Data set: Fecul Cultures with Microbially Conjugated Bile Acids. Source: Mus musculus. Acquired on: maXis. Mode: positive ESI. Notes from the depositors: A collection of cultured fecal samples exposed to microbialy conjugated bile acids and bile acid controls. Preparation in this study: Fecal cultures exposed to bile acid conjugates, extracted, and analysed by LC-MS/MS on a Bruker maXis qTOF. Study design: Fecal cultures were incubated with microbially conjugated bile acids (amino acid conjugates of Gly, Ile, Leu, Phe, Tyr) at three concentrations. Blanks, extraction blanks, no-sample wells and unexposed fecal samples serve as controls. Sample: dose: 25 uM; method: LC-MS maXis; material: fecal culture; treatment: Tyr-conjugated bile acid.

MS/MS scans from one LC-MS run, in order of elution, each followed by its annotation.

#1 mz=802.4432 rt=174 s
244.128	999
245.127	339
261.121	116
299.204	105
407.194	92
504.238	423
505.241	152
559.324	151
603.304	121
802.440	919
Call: Ion C38H60N9O10+, likely [M+H]+ of C38H59N9O10; structure open. Likely class: Carboxylic acids and derivatives. Estimated probability 0.91.
Peak assignments: m/z 261.121 C14H17N2O3+; m/z 299.204 C14H27N4O3+; m/z 802.440 C38H60N9O10+ precursor
Structure candidates for C38H59N9O10 [M+H]+, most likely first: CC(NC(=O)C(N)CCCCN)C(=O)NC(C(=O)N1CCCC1C(=O)NC(Cc1ccc(O)cc1)C(=O)N1CCCC1C(=O)NC(CCC(N)=O)C(=O)O)C(C)C, p=0.52; CC(N)C(=O)NC(CCCCN)C(=O)NC(C(=O)N1CCCC1C(=O)NC(Cc1ccc(O)cc1)C(=O)N1CCCC1C(=O)NC(CCC(N)=O)C(=O)O)C(C)C (in silico), p=0.04; not listed, p=0.44

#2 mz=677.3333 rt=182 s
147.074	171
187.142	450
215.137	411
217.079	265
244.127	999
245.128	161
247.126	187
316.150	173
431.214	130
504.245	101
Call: Ion C28H49N6O13+, likely [M+H]+ of C28H48N6O13; structure open. Likely class: Carboxylic acids and derivatives. Estimated probability 0.90.
Peak assignments: m/z 187.142 C9H19N2O2+; m/z 215.137 C10H19N2O3+; m/z 217.079 C8H13N2O5+; m/z 244.127 C10H18N3O4+; m/z 431.214 C18H31N4O8+; m/z 504.245 C17H38N5O12+

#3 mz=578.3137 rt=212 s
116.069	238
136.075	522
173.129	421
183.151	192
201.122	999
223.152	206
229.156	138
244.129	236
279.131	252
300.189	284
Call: Ion C28H44N5O8+, likely [M+H]+ of C28H43N5O8; structure open. Estimated probability 0.93.
Peak assignments: m/z 116.069 C5H10NO2+; m/z 136.075 C8H10NO+; m/z 201.122 C9H17N2O3+; m/z 229.156 C16H21O+; m/z 279.131 C14H19N2O4+; m/z 300.189 C14H26N3O4+

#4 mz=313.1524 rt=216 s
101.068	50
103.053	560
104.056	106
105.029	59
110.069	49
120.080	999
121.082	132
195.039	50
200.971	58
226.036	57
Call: Phe-Phe, NC(Cc1ccccc1)C(=O)NC(Cc1ccccc1)C(=O)O or a close isomer (C18H20N2O3, [M+H]+). Likely class: Carboxylic acids and derivatives. Estimated probability 0.92.
Peak assignments: m/z 103.053 C8H7+; m/z 105.029 C2H5N2O3+; m/z 120.080 C8H10N+
Structure candidates for C18H20N2O3 [M+H]+, most likely first: Phe-Phe, NC(Cc1ccccc1)C(=O)NC(Cc1ccccc1)C(=O)O, p=0.92; not listed, p=0.08

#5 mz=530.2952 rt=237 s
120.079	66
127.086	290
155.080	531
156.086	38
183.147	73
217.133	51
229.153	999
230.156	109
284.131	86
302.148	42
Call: Ion C27H40N5O6+, likely [M+H]+ of C27H39N5O6; structure open. Likely class: Polypeptides. Estimated probability 0.98.
Peak assignments: m/z 120.079 C8H10N+; m/z 127.086 C6H11N2O+; m/z 155.080 C7H11N2O2+; m/z 183.147 C10H19N2O+; m/z 217.133 C13H17N2O+; m/z 229.153 C11H21N2O3+; m/z 284.131 C11H18N5O4+; m/z 302.148 C16H20N3O3+
Structure candidates for C27H39N5O6 [M+H]+, most likely first: CCC(C)C(NC(=O)C1CCCN1C(=O)C(Cc1ccccc1)NC(=O)C1CCCN1C(=O)CN)C(=O)O, p=0.49; CC(C)CC(NC(=O)C1CCCN1C(=O)C(Cc1ccccc1)NC(=O)C1CCCN1C(=O)CN)C(=O)O, p=0.21; not listed, p=0.30

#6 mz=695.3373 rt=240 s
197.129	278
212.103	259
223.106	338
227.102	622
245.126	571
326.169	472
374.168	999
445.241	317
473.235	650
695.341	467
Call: Ion C35H47N6O9+, likely [M+H]+ of C35H46N6O9; structure open. Estimated probability 0.91.
Peak assignments: m/z 197.129 C15H17+; m/z 223.106 C11H15N2O3+; m/z 245.126 C14H17N2O2+; m/z 326.169 C15H24N3O5+; m/z 695.341 C35H47N6O9+ precursor
Structure candidates for C35H46N6O9 [M+H]+, most likely first: CC(C)C(NC(=O)C(CCC(=O)O)NC(=O)C1CCCN1C(=O)C(N)Cc1ccccc1)C(=O)NC(Cc1ccccc1)C(=O)NCC(=O)O (in silico), p=0.23; not listed, p=0.77

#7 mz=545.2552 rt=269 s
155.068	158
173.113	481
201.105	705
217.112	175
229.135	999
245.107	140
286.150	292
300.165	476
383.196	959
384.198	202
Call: Level 4: C33H34F2N2O3 | [M+H]+.
Peak assignments: m/z 155.068 C8H11O3+; m/z 173.113 C10H15F2+

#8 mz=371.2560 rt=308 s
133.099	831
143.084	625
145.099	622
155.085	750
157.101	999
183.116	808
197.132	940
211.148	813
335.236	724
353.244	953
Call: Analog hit: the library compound | CC(CCC(=O)O)C1CCC2C3CC(=O)C4CC(O)CCC4(C)C3CCC12C | [M+H-H2O]+ | delta -2.0157 | -H2. Ion formula C24H35O3+. The scaffold is a hypothesis.
Peak assignments: m/z 133.099 C10H13+; m/z 143.084 C11H11+; m/z 145.099 C11H13+; m/z 155.085 C12H11+; m/z 157.101 C12H13+; m/z 183.116 C14H15+; m/z 197.132 C15H17+; m/z 211.148 C16H19+; m/z 335.236 C24H31O+; m/z 353.244 C24H33O2+
